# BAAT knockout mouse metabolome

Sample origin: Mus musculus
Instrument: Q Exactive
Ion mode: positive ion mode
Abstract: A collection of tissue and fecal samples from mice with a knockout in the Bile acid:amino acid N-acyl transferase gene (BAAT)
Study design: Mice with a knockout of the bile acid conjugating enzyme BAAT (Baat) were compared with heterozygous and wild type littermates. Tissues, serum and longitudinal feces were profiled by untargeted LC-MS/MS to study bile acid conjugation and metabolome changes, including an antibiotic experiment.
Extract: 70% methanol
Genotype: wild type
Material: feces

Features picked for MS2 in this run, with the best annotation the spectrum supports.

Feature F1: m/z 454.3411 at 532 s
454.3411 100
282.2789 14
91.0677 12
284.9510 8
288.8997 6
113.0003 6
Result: Not annotated.

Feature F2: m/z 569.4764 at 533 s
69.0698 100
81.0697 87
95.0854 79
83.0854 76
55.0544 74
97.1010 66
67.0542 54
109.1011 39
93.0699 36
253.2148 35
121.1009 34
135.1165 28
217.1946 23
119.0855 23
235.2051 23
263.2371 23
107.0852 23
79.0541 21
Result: C34H65O6+; most likely C34H64O6 as [M+H]+. No structure assigned. Estimated probability 0.84.
Peak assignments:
  55.0544 C4H7+
  67.0542 C5H7+
  69.0698 C5H9+
  79.0541 C6H7+
  81.0697 C6H9+
  83.0854 C6H11+
  93.0699 C7H9+
  95.0854 C7H11+
  97.1010 C7H13+
  107.0852 C8H11+
  109.1011 C8H13+
  119.0855 C9H11+
  121.1009 C9H13+
  135.1165 C10H15+
  217.1946 C16H25+
  235.2051 C16H27O+
  253.2148 C16H29O2+
  263.2371 C18H31O+

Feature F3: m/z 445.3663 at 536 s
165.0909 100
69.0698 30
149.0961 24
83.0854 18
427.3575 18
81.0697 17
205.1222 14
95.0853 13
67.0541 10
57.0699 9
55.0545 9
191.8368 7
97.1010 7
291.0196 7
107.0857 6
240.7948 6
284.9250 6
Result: Composition C29H49O3+; not identified further. Likely class: Prenol lipids. Estimated probability 1.00.
Peak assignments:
  55.0545 C4H7+
  57.0699 C4H9+
  67.0541 C5H7+
  69.0698 C5H9+
  81.0697 C6H9+
  83.0854 C6H11+
  95.0853 C7H11+
  97.1010 C7H13+
  107.0857 C8H11+
  149.0961 C10H13O+
  165.0909 C10H13O2+
  205.1222 C13H17O2+
  427.3575 C29H47O2+ (H2O lost)

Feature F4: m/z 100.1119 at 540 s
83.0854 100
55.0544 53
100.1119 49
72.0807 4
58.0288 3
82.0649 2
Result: Composition C6H14N+; not identified further. Likely class: Organonitrogen compounds. Estimated probability 1.00.
Peak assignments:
  55.0544 C4H7+ (C2H7N lost)
  72.0807 C4H10N+ (C2H4 lost)
  83.0854 C6H11+ (NH3 lost)
  100.1119 C6H14N+ (precursor)

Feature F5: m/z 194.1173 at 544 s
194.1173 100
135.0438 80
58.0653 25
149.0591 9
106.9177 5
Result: C11H16NO2+; most likely C11H15NO2 as [M+H]+. No structure assigned. Estimated probability 0.91.
Possible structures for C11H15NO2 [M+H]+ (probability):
  1,3-Benzodioxolylbutanamine, CCC(N)Cc1ccc2c(c1)OCO2 (0.10)
  CNC(C)Cc1cccc(C(=O)O)c1 (in silico) (0.06)
  3-[[ethyl(methyl)amino]methyl]benzoic acid, CCN(C)Cc1cccc(C(=O)O)c1 (0.05)
  none of these (0.79)
Peak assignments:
  58.0653 C3H8N+
  135.0438 C8H7O2+ (C3H9N lost)
  149.0591 C9H9O2+ (C2H7N lost)
  194.1173 C11H16NO2+ (precursor)

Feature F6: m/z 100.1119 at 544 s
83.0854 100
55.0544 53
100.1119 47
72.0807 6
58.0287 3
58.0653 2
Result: Composition C6H14N+; not identified further. Likely class: Organonitrogen compounds. Estimated probability 1.00.
Peak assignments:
  55.0544 C4H7+ (C2H7N lost)
  72.0807 C4H10N+ (C2H4 lost)
  83.0854 C6H11+ (NH3 lost)
  100.1119 C6H14N+ (precursor)

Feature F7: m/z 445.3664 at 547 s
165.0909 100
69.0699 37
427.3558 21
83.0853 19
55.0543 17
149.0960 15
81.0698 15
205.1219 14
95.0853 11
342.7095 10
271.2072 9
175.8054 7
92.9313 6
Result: Composition C29H49O3+; not identified further. Likely class: Prenol lipids. Estimated probability 1.00.
Peak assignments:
  55.0543 C4H7+
  69.0699 C5H9+
  81.0698 C6H9+
  83.0853 C6H11+
  95.0853 C7H11+
  149.0960 C10H13O+
  165.0909 C10H13O2+
  205.1219 C13H17O2+
  427.3558 C29H47O2+ (H2O lost)

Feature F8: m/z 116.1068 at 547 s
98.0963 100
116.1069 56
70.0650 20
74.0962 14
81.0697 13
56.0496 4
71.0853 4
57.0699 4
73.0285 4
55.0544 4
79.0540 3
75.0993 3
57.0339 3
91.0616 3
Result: Composition C6H14NO+; not identified further. Estimated probability 1.00.
Peak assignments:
  56.0496 C3H6N+ (C3H8O lost)
  57.0699 C4H9+ (C2H5NO lost)
  70.0650 C4H8N+ (C2H6O lost)
  71.0853 C5H11+ (CH3NO lost)
  74.0962 C4H12N+ (C2H2O lost)
  81.0697 C6H9+ (H2O + NH3 lost)
  98.0963 C6H12N+ (H2O lost)
  116.1069 C6H14NO+ (precursor)

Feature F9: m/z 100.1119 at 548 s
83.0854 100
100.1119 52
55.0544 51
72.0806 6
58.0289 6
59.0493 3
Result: Composition C6H14N+; not identified further. Likely class: Organonitrogen compounds. Estimated probability 1.00.
Peak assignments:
  55.0544 C4H7+ (C2H7N lost)
  72.0806 C4H10N+ (C2H4 lost)
  83.0854 C6H11+ (NH3 lost)
  100.1119 C6H14N+ (precursor)

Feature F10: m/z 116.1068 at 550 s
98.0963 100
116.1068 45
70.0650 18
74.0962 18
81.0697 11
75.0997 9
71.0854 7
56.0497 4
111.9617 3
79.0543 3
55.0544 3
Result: Composition C6H14NO+; not identified further. Likely class: Organooxygen compounds. Estimated probability 1.00.
Peak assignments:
  56.0497 C3H6N+ (C3H8O lost)
  70.0650 C4H8N+ (C2H6O lost)
  71.0854 C5H11+ (CH3NO lost)
  74.0962 C4H12N+ (C2H2O lost)
  81.0697 C6H9+ (H2O + NH3 lost)
  98.0963 C6H12N+ (H2O lost)
  116.1068 C6H14NO+ (precursor)

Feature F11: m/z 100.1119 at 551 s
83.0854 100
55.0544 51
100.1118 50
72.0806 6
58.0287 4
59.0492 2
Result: Composition C6H14N+; not identified further. Likely class: Organonitrogen compounds. Estimated probability 1.00.
Peak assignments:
  55.0544 C4H7+ (C2H7N lost)
  72.0806 C4H10N+ (C2H4 lost)
  83.0854 C6H11+ (NH3 lost)
  100.1118 C6H14N+ (precursor)

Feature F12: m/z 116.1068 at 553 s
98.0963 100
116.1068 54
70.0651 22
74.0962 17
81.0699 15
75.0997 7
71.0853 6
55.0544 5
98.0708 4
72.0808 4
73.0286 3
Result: Composition C6H14NO+; not identified further. Likely class: Organooxygen compounds. Estimated probability 1.00.
Peak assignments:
  55.0544 C4H7+ (C2H7NO lost)
  70.0651 C4H8N+ (C2H6O lost)
  71.0853 C5H11+ (CH3NO lost)
  74.0962 C4H12N+ (C2H2O lost)
  81.0699 C6H9+ (H2O + NH3 lost)
  98.0963 C6H12N+ (H2O lost)
  116.1068 C6H14NO+ (precursor)

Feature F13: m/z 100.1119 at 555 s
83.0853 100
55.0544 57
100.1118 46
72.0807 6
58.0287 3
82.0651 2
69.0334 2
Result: Composition C6H14N+; not identified further. Likely class: Organonitrogen compounds. Estimated probability 1.00.
Peak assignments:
  55.0544 C4H7+ (C2H7N lost)
  72.0807 C4H10N+ (C2H4 lost)
  83.0853 C6H11+ (NH3 lost)
  100.1118 C6H14N+ (precursor)

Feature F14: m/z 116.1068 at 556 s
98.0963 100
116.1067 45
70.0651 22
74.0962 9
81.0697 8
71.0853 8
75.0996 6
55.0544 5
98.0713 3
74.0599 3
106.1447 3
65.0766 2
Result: Composition C6H14NO+; not identified further. Likely class: Organooxygen compounds. Estimated probability 1.00.
Peak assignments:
  55.0544 C4H7+ (C2H7NO lost)
  70.0651 C4H8N+ (C2H6O lost)
  71.0853 C5H11+ (CH3NO lost)
  74.0962 C4H12N+ (C2H2O lost)
  81.0697 C6H9+ (H2O + NH3 lost)
  98.0963 C6H12N+ (H2O lost)
  116.1067 C6H14NO+ (precursor)

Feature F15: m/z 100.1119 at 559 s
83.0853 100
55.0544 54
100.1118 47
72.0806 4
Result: Composition C6H14N+; not identified further. Likely class: Organonitrogen compounds. Estimated probability 1.00.
Peak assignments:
  55.0544 C4H7+ (C2H7N lost)
  83.0853 C6H11+ (NH3 lost)
  100.1118 C6H14N+ (precursor)

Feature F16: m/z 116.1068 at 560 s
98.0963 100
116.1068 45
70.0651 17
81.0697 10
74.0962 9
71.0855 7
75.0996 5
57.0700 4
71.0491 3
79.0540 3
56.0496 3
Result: Composition C6H14NO+; not identified further. Likely class: Organooxygen compounds. Estimated probability 1.00.
Peak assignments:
  70.0651 C4H8N+ (C2H6O lost)
  71.0855 C5H11+ (CH3NO lost)
  74.0962 C4H12N+ (C2H2O lost)
  81.0697 C6H9+ (H2O + NH3 lost)
  98.0963 C6H12N+ (H2O lost)
  116.1068 C6H14NO+ (precursor)

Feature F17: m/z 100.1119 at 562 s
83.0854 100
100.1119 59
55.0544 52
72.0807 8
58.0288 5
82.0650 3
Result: Composition C6H14N+; not identified further. Likely class: Organonitrogen compounds. Estimated probability 1.00.
Peak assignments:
  55.0544 C4H7+ (C2H7N lost)
  72.0807 C4H10N+ (C2H4 lost)
  83.0854 C6H11+ (NH3 lost)
  100.1119 C6H14N+ (precursor)

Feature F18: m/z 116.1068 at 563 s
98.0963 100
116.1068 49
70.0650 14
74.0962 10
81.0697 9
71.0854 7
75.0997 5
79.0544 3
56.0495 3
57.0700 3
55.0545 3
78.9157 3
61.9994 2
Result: Composition C6H14NO+; not identified further. Likely class: Organooxygen compounds. Estimated probability 1.00.
Peak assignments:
  70.0650 C4H8N+ (C2H6O lost)
  71.0854 C5H11+ (CH3NO lost)
  74.0962 C4H12N+ (C2H2O lost)
  81.0697 C6H9+ (H2O + NH3 lost)
  98.0963 C6H12N+ (H2O lost)
  116.1068 C6H14NO+ (precursor)

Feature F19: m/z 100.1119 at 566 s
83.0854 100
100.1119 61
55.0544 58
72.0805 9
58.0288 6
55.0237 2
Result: Composition C6H14N+; not identified further. Likely class: Organonitrogen compounds. Estimated probability 1.00.
Peak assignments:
  55.0544 C4H7+ (C2H7N lost)
  72.0805 C4H10N+ (C2H4 lost)
  83.0854 C6H11+ (NH3 lost)
  100.1119 C6H14N+ (precursor)

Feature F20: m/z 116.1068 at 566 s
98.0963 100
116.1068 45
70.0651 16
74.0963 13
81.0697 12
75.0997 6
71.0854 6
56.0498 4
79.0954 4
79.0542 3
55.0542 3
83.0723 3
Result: Composition C6H14NO+; not identified further. Likely class: Organooxygen compounds. Estimated probability 1.00.
Peak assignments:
  70.0651 C4H8N+ (C2H6O lost)
  71.0854 C5H11+ (CH3NO lost)
  74.0963 C4H12N+ (C2H2O lost)
  81.0697 C6H9+ (H2O + NH3 lost)
  98.0963 C6H12N+ (H2O lost)
  116.1068 C6H14NO+ (precursor)

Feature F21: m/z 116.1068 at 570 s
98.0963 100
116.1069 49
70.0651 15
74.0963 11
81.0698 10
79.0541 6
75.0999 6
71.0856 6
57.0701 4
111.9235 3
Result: Composition C6H14NO+; not identified further. Likely class: Organooxygen compounds. Estimated probability 1.00.
Peak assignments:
  70.0651 C4H8N+ (C2H6O lost)
  71.0856 C5H11+ (CH3NO lost)
  74.0963 C4H12N+ (C2H2O lost)
  81.0698 C6H9+ (H2O + NH3 lost)
  98.0963 C6H12N+ (H2O lost)
  116.1069 C6H14NO+ (precursor)

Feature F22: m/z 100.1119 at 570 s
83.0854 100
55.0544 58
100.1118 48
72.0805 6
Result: Composition C6H14N+; not identified further. Likely class: Organonitrogen compounds. Estimated probability 1.00.
Peak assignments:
  55.0544 C4H7+ (C2H7N lost)
  72.0805 C4H10N+ (C2H4 lost)
  83.0854 C6H11+ (NH3 lost)
  100.1118 C6H14N+ (precursor)

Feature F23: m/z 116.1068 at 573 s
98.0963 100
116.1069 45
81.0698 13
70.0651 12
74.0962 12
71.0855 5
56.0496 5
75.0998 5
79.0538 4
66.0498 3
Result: Composition C6H14NO+; not identified further. Likely class: Organooxygen compounds. Estimated probability 1.00.
Peak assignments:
  56.0496 C3H6N+ (C3H8O lost)
  70.0651 C4H8N+ (C2H6O lost)
  71.0855 C5H11+ (CH3NO lost)
  74.0962 C4H12N+ (C2H2O lost)
  81.0698 C6H9+ (H2O + NH3 lost)
  98.0963 C6H12N+ (H2O lost)
  116.1069 C6H14NO+ (precursor)

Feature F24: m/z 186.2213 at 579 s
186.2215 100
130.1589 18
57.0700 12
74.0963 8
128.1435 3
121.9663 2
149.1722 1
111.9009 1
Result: Composition C12H28N+; not identified further. Likely class: Organonitrogen compounds. Estimated probability 1.00.
Peak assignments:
  57.0700 C4H9+
  74.0963 C4H12N+
  128.1435 C8H18N+ (C4H10 lost)
  130.1589 C8H20N+ (C4H8 lost)
  186.2215 C12H28N+ (precursor)

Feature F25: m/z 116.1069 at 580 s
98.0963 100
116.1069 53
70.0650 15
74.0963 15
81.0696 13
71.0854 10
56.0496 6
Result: Composition C6H14NO+; not identified further. Likely class: Organooxygen compounds. Estimated probability 1.00.
Peak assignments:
  56.0496 C3H6N+ (C3H8O lost)
  70.0650 C4H8N+ (C2H6O lost)
  71.0854 C5H11+ (CH3NO lost)
  74.0963 C4H12N+ (C2H2O lost)
  81.0696 C6H9+ (H2O + NH3 lost)
  98.0963 C6H12N+ (H2O lost)
  116.1069 C6H14NO+ (precursor)

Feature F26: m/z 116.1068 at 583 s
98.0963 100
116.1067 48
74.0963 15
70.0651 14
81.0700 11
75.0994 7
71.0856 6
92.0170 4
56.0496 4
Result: Composition C6H14NO+; not identified further. Likely class: Organooxygen compounds. Estimated probability 1.00.
Peak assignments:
  70.0651 C4H8N+ (C2H6O lost)
  71.0856 C5H11+ (CH3NO lost)
  74.0963 C4H12N+ (C2H2O lost)
  81.0700 C6H9+ (H2O + NH3 lost)
  98.0963 C6H12N+ (H2O lost)
  116.1067 C6H14NO+ (precursor)

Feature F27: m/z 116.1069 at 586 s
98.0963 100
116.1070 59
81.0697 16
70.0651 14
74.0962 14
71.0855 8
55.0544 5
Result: Composition C6H14NO+; not identified further. Likely class: Organooxygen compounds. Estimated probability 1.00.
Peak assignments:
  55.0544 C4H7+ (C2H7NO lost)
  70.0651 C4H8N+ (C2H6O lost)
  71.0855 C5H11+ (CH3NO lost)
  74.0962 C4H12N+ (C2H2O lost)
  81.0697 C6H9+ (H2O + NH3 lost)
  98.0963 C6H12N+ (H2O lost)
  116.1070 C6H14NO+ (precursor)

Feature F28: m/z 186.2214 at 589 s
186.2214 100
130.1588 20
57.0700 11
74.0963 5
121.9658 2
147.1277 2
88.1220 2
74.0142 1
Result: Composition C12H28N+; not identified further. Likely class: Organonitrogen compounds. Estimated probability 1.00.
Peak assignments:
  57.0700 C4H9+
  74.0963 C4H12N+
  130.1588 C8H20N+ (C4H8 lost)
  186.2214 C12H28N+ (precursor)

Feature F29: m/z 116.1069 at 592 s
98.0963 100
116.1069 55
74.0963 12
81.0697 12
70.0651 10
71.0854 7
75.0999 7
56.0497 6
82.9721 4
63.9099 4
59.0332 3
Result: Composition C6H14NO+; not identified further. Likely class: Organooxygen compounds. Estimated probability 1.00.
Peak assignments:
  56.0497 C3H6N+ (C3H8O lost)
  70.0651 C4H8N+ (C2H6O lost)
  71.0854 C5H11+ (CH3NO lost)
  74.0963 C4H12N+ (C2H2O lost)
  81.0697 C6H9+ (H2O + NH3 lost)
  98.0963 C6H12N+ (H2O lost)
  116.1069 C6H14NO+ (precursor)

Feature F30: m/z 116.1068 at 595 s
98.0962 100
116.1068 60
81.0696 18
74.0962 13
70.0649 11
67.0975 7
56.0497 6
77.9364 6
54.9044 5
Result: Composition C6H14NO+; not identified further. Estimated probability 1.00.
Peak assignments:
  56.0497 C3H6N+ (C3H8O lost)
  70.0649 C4H8N+ (C2H6O lost)
  74.0962 C4H12N+ (C2H2O lost)
  81.0696 C6H9+ (H2O + NH3 lost)
  98.0962 C6H12N+ (H2O lost)
  116.1068 C6H14NO+ (precursor)
